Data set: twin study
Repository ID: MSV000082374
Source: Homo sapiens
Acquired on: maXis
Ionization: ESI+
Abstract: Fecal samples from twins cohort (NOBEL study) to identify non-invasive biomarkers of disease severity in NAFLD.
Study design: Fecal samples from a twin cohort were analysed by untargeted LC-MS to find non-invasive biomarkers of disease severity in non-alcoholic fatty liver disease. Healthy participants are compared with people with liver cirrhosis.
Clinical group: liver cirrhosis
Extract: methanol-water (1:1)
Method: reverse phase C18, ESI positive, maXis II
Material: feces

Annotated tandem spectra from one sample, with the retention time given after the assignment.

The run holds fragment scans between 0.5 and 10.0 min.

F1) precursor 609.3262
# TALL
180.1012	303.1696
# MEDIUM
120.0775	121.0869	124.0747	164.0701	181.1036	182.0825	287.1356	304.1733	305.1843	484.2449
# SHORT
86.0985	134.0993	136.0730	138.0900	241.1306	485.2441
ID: Ion C33H45N4O7+, likely [M+H]+ of C33H44N4O7; structure open. Likely class: Tetrapyrroles and derivatives. RT = 3.03 min.
Assigned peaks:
124.0747 C7H10NO+
138.0900 C8H12NO+
164.0701 C9H10NO2+
180.1012 C10H14NO2+
303.1696 C17H23N2O3+
305.1843 C17H25N2O3+
485.2441 C30H33N2O4+ (loss of C3H12N2O3)
Ranked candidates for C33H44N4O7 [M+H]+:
CCC1=C(C)C(Cc2[nH]c(Cc3[nH]c(CC4NC(=O)C(C)=C4CCO)c(C)c3CCC(=O)O)c(CCC(=O)O)c2C)NC1=O 0.30
CC=C1C(=O)NC(Cc2[nH]c(Cc3[nH]c(=CC4NC(=O)C(C)C4CC)c(=CO)c3CCC(=O)O)c(CCC(=O)O)c2C)C1C 0.05
none of these 0.65

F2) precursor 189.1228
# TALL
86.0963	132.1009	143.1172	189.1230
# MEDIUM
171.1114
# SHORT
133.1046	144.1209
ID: Ion C8H17N2O3+, likely [M+H]+ of C8H16N2O3; structure open. Likely class: Carboxylic acids and derivatives. RT = 0.65 min.
Assigned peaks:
86.0963 C5H12N+ (loss of C3H5NO3)
132.1009 C6H14NO2+ (loss of C2H3NO)
143.1172 C7H15N2O+ (loss of CH2O2)
171.1114 C8H15N2O2+ (loss of H2O)
189.1230 C8H17N2O3+ precursor
Ranked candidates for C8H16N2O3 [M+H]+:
Gly-Ile, CCC(C)C(NC(=O)CN)C(=O)O 0.15
Gly-Leu, CC(C)CC(NC(=O)CN)C(=O)O 0.12
none of these 0.73

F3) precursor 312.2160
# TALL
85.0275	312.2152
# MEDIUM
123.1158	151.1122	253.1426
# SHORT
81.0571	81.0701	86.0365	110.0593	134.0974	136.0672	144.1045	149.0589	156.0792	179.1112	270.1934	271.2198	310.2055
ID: Composition C17H30NO4+; not identified further. Likely class: Fatty Acyls. RT = 2.81 min.
Assigned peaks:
81.0701 C6H9+
85.0275 C4H5O2+
110.0593 C6H8NO+
123.1158 C9H15+ (loss of C8H15NO4)
149.0589 C9H9O2+ (loss of C8H21NO2)
151.1122 C10H15O+ (loss of C7H15NO3)
156.0792 C11H10N+ (loss of C6H20O4)
253.1426 C14H21O4+ (loss of C3H9N)
312.2152 C17H30NO4+ precursor

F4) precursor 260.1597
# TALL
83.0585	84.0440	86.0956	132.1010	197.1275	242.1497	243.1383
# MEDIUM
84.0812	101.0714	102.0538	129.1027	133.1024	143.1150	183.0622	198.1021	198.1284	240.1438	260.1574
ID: Ion C11H22N3O4+, likely [M+H]+ of C11H21N3O4; structure open. Likely class: Carboxylic acids and derivatives. RT = 0.61 min.
Assigned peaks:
84.0440 C4H6NO+ (loss of C7H16N2O3)
84.0812 C5H10N+ (loss of C6H12N2O4)
86.0956 C5H12N+ (loss of C6H10N2O4)
101.0714 C4H9N2O+ (loss of C7H13NO3)
102.0538 C4H8NO2+ (loss of C7H14N2O2)
129.1027 C6H13N2O+ (loss of C5H9NO3)
132.1010 C6H14NO2+ (loss of C5H8N2O2)
197.1275 C10H17N2O2+ (loss of CH5NO2)
242.1497 C11H20N3O3+ (loss of H2O)
260.1574 C11H22N3O4+ precursor
Ranked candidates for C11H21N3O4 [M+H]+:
Gln-Ile, CCC(C)C(NC(=O)C(N)CCC(N)=O)C(=O)O 0.10
Gln-Leu, CC(C)CC(NC(=O)C(N)CCC(N)=O)C(=O)O 0.06
none of these 0.84

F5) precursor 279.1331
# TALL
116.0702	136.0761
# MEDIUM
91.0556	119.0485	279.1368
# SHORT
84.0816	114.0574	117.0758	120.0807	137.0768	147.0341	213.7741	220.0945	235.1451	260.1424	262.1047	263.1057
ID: C14H18N2O4, [M+H]+: tyrosyl-proline or an isomer (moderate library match). NC(Cc1ccc(O)cc1)C(=O)N1CCCC1C(=O)O. Compound class: Carboxylic acids and derivatives. RT = 0.65 min.
Assigned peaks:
84.0816 C5H10N+ (loss of C9H9NO4)
116.0702 C5H10NO2+ (loss of C9H9NO2)
119.0485 C8H7O+ (loss of C6H12N2O3)
120.0807 C8H10N+ (loss of C6H9NO4)
136.0761 C8H10NO+ (loss of C6H9NO3)
262.1047 C14H16NO4+ (loss of NH3)

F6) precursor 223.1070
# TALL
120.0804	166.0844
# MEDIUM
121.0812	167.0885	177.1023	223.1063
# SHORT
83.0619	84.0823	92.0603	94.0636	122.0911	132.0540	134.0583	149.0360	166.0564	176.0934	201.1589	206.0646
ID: Glycyl-L-phenylalanine, C11H14N2O3, [M+H]+, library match (level 2). SMILES NCC(=O)NC(Cc1ccccc1)C(=O)O. Belongs to Organic acids and derivatives > Carboxylic acids and derivatives. RT = 0.84 min.
Assigned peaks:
120.0804 C8H10N+ phenylalanine immonium
166.0844 C9H12NO2+ (*NC(Cc1ccccc1)C(=O)O)
177.1023 C10H13N2O+ (loss of CH2O2)
223.1063 C11H15N2O3+ precursor

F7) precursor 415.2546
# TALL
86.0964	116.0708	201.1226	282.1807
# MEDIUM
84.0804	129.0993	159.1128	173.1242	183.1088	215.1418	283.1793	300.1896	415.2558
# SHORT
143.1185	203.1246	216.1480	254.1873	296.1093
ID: Ion C19H35N4O6+, likely [M+H]+ of C19H34N4O6; structure open. Likely class: Polypeptides. RT = 2.28 min.
Assigned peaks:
84.0804 C5H10N+
86.0964 C5H12N+
116.0708 C5H10NO2+
143.1185 C7H15N2O+
159.1128 C7H15N2O2+
183.1088 C4H15N4O4+
201.1226 C9H17N2O3+
215.1418 C15H19O+
282.1807 C14H24N3O3+ (loss of C5H11NO3)
283.1793 C18H23N2O+ (loss of CH12N2O5)
300.1896 C14H26N3O4+ (loss of C5H9NO2)
415.2558 C19H35N4O6+ precursor
Ranked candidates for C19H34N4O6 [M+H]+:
CC(C)CC(N)C(=O)NC(CO)C(=O)NC(C(=O)N1CCCC1C(=O)O)C(C)C (in silico) 0.12
CCC(C)C(N)C(=O)NC(CO)C(=O)NC(C(=O)N1CCCC1C(=O)O)C(C)C (in silico) 0.07
none of these 0.81

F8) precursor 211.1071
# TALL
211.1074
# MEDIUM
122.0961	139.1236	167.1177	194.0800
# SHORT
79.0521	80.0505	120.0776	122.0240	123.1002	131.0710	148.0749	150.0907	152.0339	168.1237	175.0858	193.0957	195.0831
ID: Ion C10H15N2O3+, likely [M+H]+ of C10H14N2O3; structure open. RT = 1.18 min.
Assigned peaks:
122.0240 C6H4NO2+ (loss of C4H11NO)
122.0961 C8H12N+ (loss of C2H3NO3)
131.0710 C6H11O3+ (loss of C4H4N2)
139.1236 C8H15N2+ (loss of C2O3)
148.0749 C9H10NO+ (loss of CH5NO2)
150.0907 C9H12NO+ (loss of CH3NO2)
152.0339 C7H6NO3+ (loss of C3H9N)
167.1177 C9H15N2O+ (loss of CO2)
175.0858 C10H11N2O+ (loss of 2 H2O)
193.0957 C10H13N2O2+ (loss of H2O)
194.0800 C10H12NO3+ (loss of NH3)
211.1074 C10H15N2O3+ precursor
Ranked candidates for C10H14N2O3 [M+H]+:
NCCCCn1c(C=O)ccc1C(=O)O (in silico) 0.17
none of these 0.83

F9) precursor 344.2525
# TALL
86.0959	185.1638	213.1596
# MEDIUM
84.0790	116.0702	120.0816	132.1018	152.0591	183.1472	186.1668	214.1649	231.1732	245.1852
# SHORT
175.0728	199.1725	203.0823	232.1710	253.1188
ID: Ion C17H34N3O4+, likely [M+H]+ of C17H33N3O4; structure open. Likely class: Polypeptides. RT = 2.54 min.
Assigned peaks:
86.0959 C5H12N+
116.0702 C5H10NO2+
132.1018 C6H14NO2+
183.1472 C10H19N2O+ (loss of C7H15NO3)
185.1638 C10H21N2O+ (loss of C7H13NO3)
213.1596 C11H21N2O2+ (loss of C6H13NO2)
231.1732 C16H23O+ (loss of CH11N3O3)
245.1852 C12H25N2O3+ (loss of C5H9NO)

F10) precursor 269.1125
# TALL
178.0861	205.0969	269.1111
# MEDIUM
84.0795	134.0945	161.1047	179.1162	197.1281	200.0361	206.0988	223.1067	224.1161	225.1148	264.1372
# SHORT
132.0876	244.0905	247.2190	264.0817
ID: Ion C12H17N2O5+, likely [M+H]+ of C12H16N2O5; structure open. Likely class: Carboxylic acids and derivatives. RT = 1.77 min.
Assigned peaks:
84.0795 C5H10N+ (loss of C7H7NO5)
178.0861 C10H12NO2+ (loss of C2H5NO3)
179.1162 C10H15N2O+ (loss of C2H2O4)
197.1281 C10H17N2O2+ (loss of C2O3)
205.0969 C11H13N2O2+ (loss of CH2O2 + H2O)
223.1067 C11H15N2O3+ (loss of CH2O2)
224.1161 C11H16N2O3+•
269.1111 C12H17N2O5+ precursor
Ranked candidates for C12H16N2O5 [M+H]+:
NC(CCCCn1c(C=O)ccc1C(=O)O)C(=O)O (in silico) 0.18
none of these 0.82

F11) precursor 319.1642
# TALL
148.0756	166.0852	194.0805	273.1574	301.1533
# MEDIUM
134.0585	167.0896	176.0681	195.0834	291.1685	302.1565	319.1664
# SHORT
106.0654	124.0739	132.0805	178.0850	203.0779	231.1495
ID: Ion C17H23N2O4+, likely [M+H]+ of C17H22N2O4; structure open. RT = 2.79 min.
Assigned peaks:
106.0654 C7H8N+
132.0805 C9H10N+ (loss of C8H13NO4)
134.0585 C8H8NO+ (loss of C9H15NO3)
148.0756 C9H10NO+ (loss of C8H13NO3)
166.0852 C9H12NO2+ (loss of C8H11NO2)
194.0805 C10H12NO3+ (loss of C7H11NO)
273.1574 C16H21N2O2+ (loss of CH2O2)
291.1685 C16H23N2O3+ (loss of CO)
301.1533 C17H21N2O3+ (loss of H2O)
319.1664 C17H23N2O4+ precursor

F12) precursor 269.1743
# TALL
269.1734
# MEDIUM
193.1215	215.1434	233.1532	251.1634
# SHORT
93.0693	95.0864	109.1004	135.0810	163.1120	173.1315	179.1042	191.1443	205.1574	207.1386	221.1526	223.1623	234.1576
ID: Precursor ion composition C15H25O4+; no structure assigned. RT = 2.33 min.
Assigned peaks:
93.0693 C7H9+ (loss of C8H16O4)
95.0864 C7H11+ (loss of C8H14O4)
109.1004 C8H13+ (loss of C7H12O4)
135.0810 C9H11O+ (loss of C6H14O3)
163.1120 C11H15O+ (loss of C4H10O3)
173.1315 C13H17+ (loss of C2H8O4)
193.1215 C12H17O2+ (loss of C3H8O2)
205.1574 C14H21O+ (loss of CH2O2 + H2O)
207.1386 C13H19O2+ (loss of C2H6O2)
215.1434 C15H19O+ (loss of 3 H2O)
221.1526 C14H21O2+ (loss of CH4O2)
233.1532 C15H21O2+ (loss of 2 H2O)
251.1634 C15H23O3+ (loss of H2O)
269.1734 C15H25O4+ precursor

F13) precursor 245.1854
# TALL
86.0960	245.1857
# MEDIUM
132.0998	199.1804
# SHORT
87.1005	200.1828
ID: Level 2: Leucylleucine | C12H24N2O3 | [M+H]+ | CC(C)CC(N)C(=O)NC(CC(C)C)C(=O)O Regioisomers cannot be ruled out by MS2. Class: Organic acids and derivatives / Carboxylic acids and derivatives. RT = 2.07 min.
Assigned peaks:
86.0960 C5H12N+ (loss of C7H13NO3)
199.1804 C11H23N2O+ (loss of CH2O2)
245.1857 C12H25N2O3+ precursor

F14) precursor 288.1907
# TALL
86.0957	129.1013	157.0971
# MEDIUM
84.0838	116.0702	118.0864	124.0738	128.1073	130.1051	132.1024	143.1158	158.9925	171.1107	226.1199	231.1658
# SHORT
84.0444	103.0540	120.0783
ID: Ion C13H26N3O4+, likely [M+H]+ of C13H25N3O4; structure open. RT = 2.18 min.
Assigned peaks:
84.0444 C4H6NO+
86.0957 C5H12N+
103.0540 C8H7+ (loss of C5H19N3O4)
116.0702 C5H10NO2+ (loss of C8H16N2O2)
118.0864 C5H12NO2+ (loss of C8H14N2O2)
128.1073 C7H14NO+ (loss of C6H12N2O3)
129.1013 C6H13N2O+ (loss of C7H13NO3)
132.1024 C6H14NO2+ (loss of C7H12N2O2)
157.0971 C7H13N2O2+ (loss of C6H13NO2)
Ranked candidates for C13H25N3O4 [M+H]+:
Gly-Val-Leu, CC(C)CC(NC(=O)C(NC(=O)CN)C(C)C)C(=O)O 0.16
Gly-Leu-Val, CC(C)CC(NC(=O)CN)C(=O)NC(C(=O)O)C(C)C 0.11
Gly-Val-Ile, CCC(C)C(NC(=O)C(NC(=O)CN)C(C)C)C(=O)O 0.09
Gly-Ile-Val, CCC(C)C(NC(=O)CN)C(=O)NC(C(=O)O)C(C)C 0.07
none of these 0.57

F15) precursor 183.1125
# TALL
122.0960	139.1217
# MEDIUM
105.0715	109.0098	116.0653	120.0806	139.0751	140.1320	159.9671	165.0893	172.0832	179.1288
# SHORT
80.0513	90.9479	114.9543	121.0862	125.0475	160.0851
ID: Ion C9H15N2O2+, likely [M+H]+ of C9H14N2O2; structure open. RT = 0.97 min.
Assigned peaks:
120.0806 C8H10N+ (loss of CH5NO2)
122.0960 C8H12N+ (loss of CH3NO2)
139.0751 C8H11O2+ (loss of CH4N2)
139.1217 C8H15N2+ (loss of CO2)
Ranked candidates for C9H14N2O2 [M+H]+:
AR-R17779, O=C1NCC2(CN3CCC2CC3)O1 0.34
none of these 0.66

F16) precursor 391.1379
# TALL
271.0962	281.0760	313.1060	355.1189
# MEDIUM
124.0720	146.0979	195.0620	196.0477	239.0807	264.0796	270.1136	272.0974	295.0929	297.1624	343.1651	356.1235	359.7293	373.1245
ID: Composition C20H23O8+; not identified further. RT = 2.80 min.
Assigned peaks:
271.0962 C16H15O4+ (loss of C4H8O4)
313.1060 C18H17O5+ (loss of C2H6O3)
355.1189 C20H19O6+ (loss of 2 H2O)
373.1245 C20H21O7+ (loss of H2O)

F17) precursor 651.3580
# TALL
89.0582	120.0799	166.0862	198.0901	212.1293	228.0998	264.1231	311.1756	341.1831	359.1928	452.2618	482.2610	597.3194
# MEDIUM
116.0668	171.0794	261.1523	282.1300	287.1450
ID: Ion C37H44FN8O2+; neutral C37H43FN8O2, RDBE 20; structure open. RT = 2.73 min.
Assigned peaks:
120.0799 C8H10N+
166.0862 C9H12NO2+
212.1293 C9H15FN5+
261.1523 C16H20FNO+•
282.1300 C18H17FNO+
287.1450 C18H20FO2+
311.1756 C19H23N2O2+

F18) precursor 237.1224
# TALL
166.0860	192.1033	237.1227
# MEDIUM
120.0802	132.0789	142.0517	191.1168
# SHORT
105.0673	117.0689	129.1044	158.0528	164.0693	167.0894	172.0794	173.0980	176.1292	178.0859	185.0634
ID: Ion C12H17N2O3+, likely [M+H]+ of C12H16N2O3; structure open. Likely class: Carboxylic acids and derivatives. RT = 0.91 min.
Assigned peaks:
117.0689 C9H9+ (loss of C3H8N2O3)
120.0802 C8H10N+ (loss of C4H7NO3)
142.0517 C9H6N2+•
164.0693 C9H10NO2+ (loss of C3H7NO)
166.0860 C9H12NO2+ (loss of C3H5NO)
178.0859 C10H12NO2+ (loss of C2H5NO)
191.1168 C11H15N2O+ (loss of CH2O2)
237.1227 C12H17N2O3+ precursor
Ranked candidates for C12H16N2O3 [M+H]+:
Ala-phe, CC(N)C(=O)NC(Cc1ccccc1)C(=O)O 0.24
beta-Ala-Phe, NCCC(=O)NC(Cc1ccccc1)C(=O)O 0.04
none of these 0.72

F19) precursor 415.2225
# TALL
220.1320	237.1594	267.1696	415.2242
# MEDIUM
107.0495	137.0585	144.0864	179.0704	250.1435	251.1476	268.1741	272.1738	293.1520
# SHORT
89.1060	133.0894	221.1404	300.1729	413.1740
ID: Ion C23H31N2O5+, likely [M+H]+ of C23H30N2O5; structure open. Likely class: Phenols. RT = 2.71 min.
Assigned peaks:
89.1060 C4H13N2+
107.0495 C7H7O+
137.0585 C8H9O2+
179.0704 C10H11O3+
220.1320 C13H18NO2+ (loss of C10H13NO3)
237.1594 C13H21N2O2+ (loss of C10H10O3)
250.1435 C14H20NO3+ (loss of C9H11NO2)
267.1696 C14H23N2O3+ (loss of C9H8O2)
293.1520 C20H21O2+ (loss of C3H10N2O3)
300.1729 C22H22N+ (loss of CH9NO5)
415.2242 C23H31N2O5+ precursor
Ranked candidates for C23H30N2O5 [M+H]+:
COc1cc(CCC(=O)NCCCCNC(=O)CCc2ccc(O)cc2)ccc1O (in silico) 0.19
none of these 0.81

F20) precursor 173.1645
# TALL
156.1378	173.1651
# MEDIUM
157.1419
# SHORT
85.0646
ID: Ion C9H21N2O+, likely [M+H]+ of C9H20N2O; structure open. RT = 0.69 min.
Assigned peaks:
85.0646 C5H9O+ (loss of C4H12N2)
156.1378 C9H18NO+ (loss of NH3)
173.1651 C9H21N2O+ precursor

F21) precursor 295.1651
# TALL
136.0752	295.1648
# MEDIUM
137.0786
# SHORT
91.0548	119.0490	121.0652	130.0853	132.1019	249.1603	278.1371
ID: C15H22N2O4, seen as [M+H]+. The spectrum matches H-Tyr-Leu-OH, CC(C)CC(NC(=O)C(N)Cc1ccc(O)cc1)C(=O)O (MSI level 2). Could also be H-Tyr-Ile-OH (CCC(C)C(NC(=O)C(N)Cc1ccc(O)cc1)C(=O)O). (Organic acids and derivatives > Carboxylic acids and derivatives). RT = 1.85 min.
Assigned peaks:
91.0548 C7H7+
119.0490 C8H7O+ (loss of C7H16N2O3)
121.0652 C8H9O+ (loss of C7H14N2O3)
130.0853 C6H12NO2+ (loss of C9H11NO2)
132.1019 C6H14NO2+ (loss of C9H9NO2)
136.0752 C8H10NO+ (loss of C7H13NO3)
249.1603 C14H21N2O2+ (loss of CH2O2)
278.1371 C15H20NO4+ (loss of NH3)
295.1648 C15H23N2O4+ precursor

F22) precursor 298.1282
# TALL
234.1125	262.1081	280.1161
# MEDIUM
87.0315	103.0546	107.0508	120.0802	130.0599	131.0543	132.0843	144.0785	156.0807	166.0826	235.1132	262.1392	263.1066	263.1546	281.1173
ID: Ion C14H20NO6+, likely [M+H]+ of C14H19NO6; structure open. Likely class: Carboxylic acids and derivatives. RT = 0.59 min.
Assigned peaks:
103.0546 C8H7+ (loss of C6H13NO6)
120.0802 C8H10N+ (loss of C6H10O6)
156.0807 C11H10N+ (loss of C3H10O6)
234.1125 C13H16NO3+ (loss of CH2O2 + H2O)
262.1081 C14H16NO4+ (loss of 2 H2O)
280.1161 C14H18NO5+ (loss of H2O)
Ranked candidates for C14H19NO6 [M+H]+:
O=C(O)C(Cc1ccccc1)NCC1(O)OCC(O)C1O 0.24
O=C(O)C(Cc1ccccc1)NCC(=O)C(O)C(O)CO 0.19
none of these 0.57

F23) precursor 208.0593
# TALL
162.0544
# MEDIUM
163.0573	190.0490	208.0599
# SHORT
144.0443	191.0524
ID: Ion C10H10NO4+, likely [M+H]+ of C10H9NO4; structure open. RT = 1.46 min.
Assigned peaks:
162.0544 C9H8NO2+ (loss of CH2O2)
190.0490 C10H8NO3+ (loss of H2O)
208.0599 C10H10NO4+ precursor
Ranked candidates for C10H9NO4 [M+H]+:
2-(6-hydroxy-2-oxo-1,3-dihydroindol-3-yl)acetic acid, O=C(O)CC1C(=O)Nc2cc(O)ccc21 0.08
2-(7-hydroxy-2-oxo-1,3-dihydroindol-3-yl)acetic acid, O=C(O)CC1C(=O)Nc2c(O)cccc21 0.07
2-(5-hydroxy-2-oxo-1,3-dihydroindol-3-yl)acetic acid, O=C(O)CC1C(=O)Nc2ccc(O)cc21 (in silico) 0.05
none of these 0.80

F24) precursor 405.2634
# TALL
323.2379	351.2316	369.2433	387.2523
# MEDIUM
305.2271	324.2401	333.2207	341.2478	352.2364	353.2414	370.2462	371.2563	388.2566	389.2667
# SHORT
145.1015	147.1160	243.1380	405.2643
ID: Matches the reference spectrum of 3a-7,12-diketo-cholanic-acid. Formula C24H36O5, ion [M+H]+, structure CC(CCC(=O)O)C1CCC2C3C(=O)CC4CC(O)CCC4(C)C3CC(=O)C12C. Belongs to Lipids and lipid-like molecules > Steroids and steroid derivatives. RT = 3.12 min.
Assigned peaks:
243.1380 C16H19O2+ (loss of C8H18O3)
305.2271 C23H29+ (loss of CH8O5)
323.2379 C23H31O+ (loss of CH6O4)
333.2207 C24H29O+ (loss of H8O4)
341.2478 C23H33O2+ (loss of CH2O2 + H2O)
351.2316 C24H31O2+ (loss of 3 H2O)
369.2433 C24H33O3+ (loss of 2 H2O)
387.2523 C24H35O4+ (loss of H2O)
405.2643 C24H37O5+ precursor

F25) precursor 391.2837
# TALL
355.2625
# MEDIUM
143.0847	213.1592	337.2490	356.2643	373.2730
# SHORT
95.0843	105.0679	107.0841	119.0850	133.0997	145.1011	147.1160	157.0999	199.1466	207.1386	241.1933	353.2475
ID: Composition C24H39O4+; not identified further. Likely class: Steroids and steroid derivatives. May be an in-source fragment. RT = 3.08 min.
Assigned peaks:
95.0843 C7H11+
107.0841 C8H11+
119.0850 C9H11+
133.0997 C10H13+
143.0847 C11H11+
145.1011 C11H13+
147.1160 C11H15+
157.0999 C12H13+
199.1466 C15H19+ (loss of C9H20O4)
207.1386 C13H19O2+ (loss of C11H20O2)
241.1933 C18H25+ (loss of C6H14O4)
337.2490 C24H33O+ (loss of 3 H2O)
355.2625 C24H35O2+ (loss of 2 H2O)
373.2730 C24H37O3+ (loss of H2O)

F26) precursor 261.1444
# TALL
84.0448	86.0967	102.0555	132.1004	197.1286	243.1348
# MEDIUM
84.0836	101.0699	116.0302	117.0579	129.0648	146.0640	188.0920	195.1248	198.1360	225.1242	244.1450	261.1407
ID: Ion C11H21N2O5+, likely [M+H]+ of C11H20N2O5; structure open. Likely class: Carboxylic acids and derivatives. RT = 0.68 min.
Assigned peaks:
84.0448 C4H6NO+ (loss of C7H15NO4)
86.0967 C5H12N+ (loss of C6H9NO5)
101.0699 C4H9N2O+ (loss of C7H12O4)
102.0555 C4H8NO2+ (loss of C7H13NO3)
117.0579 C8H7N+•
129.0648 C5H9N2O2+ (loss of C6H12O3)
132.1004 C6H14NO2+ (loss of C5H7NO3)
188.0920 C8H14NO4+ (loss of C3H7NO)
197.1286 C10H17N2O2+ (loss of CH2O2 + H2O)
225.1242 C11H17N2O3+ (loss of 2 H2O)
243.1348 C11H19N2O4+ (loss of H2O)
261.1407 C11H21N2O5+ precursor
Ranked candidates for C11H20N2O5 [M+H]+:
Glu-Leu, CC(C)CC(NC(=O)C(N)CCC(=O)O)C(=O)O 0.18
glutamylisoleucine, CCC(C)C(NC(=O)C(N)CCC(=O)O)C(=O)O 0.10
none of these 0.72

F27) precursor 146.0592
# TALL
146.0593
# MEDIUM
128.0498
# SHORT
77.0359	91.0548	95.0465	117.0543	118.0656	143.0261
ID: Composition C9H8NO+; not identified further. Likely class: Isoquinolines and derivatives. May be an in-source fragment. RT = 2.29 min.
Assigned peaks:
91.0548 C7H7+ (loss of C2HNO)
118.0656 C8H8N+ (loss of CO)
128.0498 C9H6N+ (loss of H2O)
146.0593 C9H8NO+ precursor

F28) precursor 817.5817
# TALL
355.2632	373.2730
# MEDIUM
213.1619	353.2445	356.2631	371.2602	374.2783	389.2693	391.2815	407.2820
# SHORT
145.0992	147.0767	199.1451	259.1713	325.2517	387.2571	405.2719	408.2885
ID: Composition C48H81O10+; not identified further. Likely class: Steroids and steroid derivatives. RT = 3.08 min.
Assigned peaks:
213.1619 C16H21+
325.2517 C23H33O+
353.2445 C24H33O2+
355.2632 C24H35O2+
373.2730 C24H37O3+
389.2693 C24H37O4+
391.2815 C24H39O4+
Ranked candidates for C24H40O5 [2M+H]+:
Muricholic acid, CC(CCC(=O)O)C1CCC2C3C(O)C(O)C4CC(O)CCC4(C)C3CCC12C 0.30
CC(CCC(=O)O)C1CCC2C3C(O)CC4CC(O)CCC4(C)C3C(O)CC12C 0.07
none of these 0.63

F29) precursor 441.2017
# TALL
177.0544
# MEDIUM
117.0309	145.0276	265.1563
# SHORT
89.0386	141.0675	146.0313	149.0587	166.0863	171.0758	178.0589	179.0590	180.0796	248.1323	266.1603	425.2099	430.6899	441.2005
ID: Level 3: C24H28N2O6 | [M+H]+ | Diferuloyl putrescine or isomer | COc1cc(C=CC(=O)NCCCCNC(=O)C=Cc2ccc(O)c(OC)c2)ccc1O. Class: Benzenoids > Phenols. RT = 2.86 min.
Assigned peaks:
145.0276 C9H5O2+
149.0587 C9H9O2+
177.0544 C10H9O3+
265.1563 C19H21O+ (loss of C5H8N2O5)
441.2005 C24H29N2O6+ precursor
